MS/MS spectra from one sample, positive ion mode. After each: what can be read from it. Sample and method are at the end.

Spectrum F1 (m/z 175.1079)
Strong, over 30% at m/z 72.081 [C4H10N+ valine immonium] 118.086 [C5H12NO2+] 129.102 [C6H13N2O+].
Weak, up to 10% at m/z 70.065 [C4H8N+] 73.084 87.044 [C4H7O2+] 113.071 [C5H9N2O+] 116.071 [C5H10NO2+] 119.090 130.106 130.123 159.076 [C6H11N2O3+] 175.108 [C7H15N2O3+ (precursor)].
Gly-Val, C7H14N2O3, [M+H]+, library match (level 2). SMILES C(NC(=O)CN)(C(=O)O)C(C)C. Retention 0.4 min.

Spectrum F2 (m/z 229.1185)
Strong, over 30% at m/z 70.065 [C4H8N+] 72.081 [C4H10N+] 84.044 [C4H6NO+] 118.086 [C5H12NO2+] 142.087 [C7H12NO2+] 183.113 [C9H15N2O2+] 184.109 229.118 [C10H17N2O4+ (precursor)].
Medium, 10 to 30% at m/z 58.066 [C3H8N+] 60.081 [C3H10N+] 81.034 [C5H5O+] 90.055 [C3H8NO2+] 98.060 [C5H8NO+] 99.044 [C5H7O2+] 113.035 [C4H5N2O2+] 114.055 [C5H8NO2+] 115.087 [C5H11N2O+] 116.071 [C5H10NO2+] 124.076 [C7H10NO+] 138.092 [C8H12NO+] 139.087 [C7H11N2O+] 159.076 [C6H11N2O3+] 172.097 [C8H14NO3+] 193.098 [C10H13N2O2+] 211.108 [C10H15N2O3+] 211.144 212.092 [C10H14NO4+] 212.103.
Ion formula C10H17N2O4+; adduct and structure open. Class: Carboxylic acids and derivatives. Confidence 1.00. Retention 0.4 min.

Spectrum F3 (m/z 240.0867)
Strong, over 30% at m/z 140.035 [C6H6NO3+].
Medium, 10 to 30% at m/z 55.055 [C4H7+] 101.060 [C5H9O2+].
Weak, up to 10% at m/z 83.049 84.081 [C5H10N+] 112.039 [C5H6NO2+] 134.097 [C9H12N+] 141.038 240.087 [C11H14NO5+ (precursor)].
Likely formula C11H13NO5 ([M+H]+, ion C11H14NO5+). Class: Pyridines and derivatives. Confidence 0.94. Retention 0.4 min.

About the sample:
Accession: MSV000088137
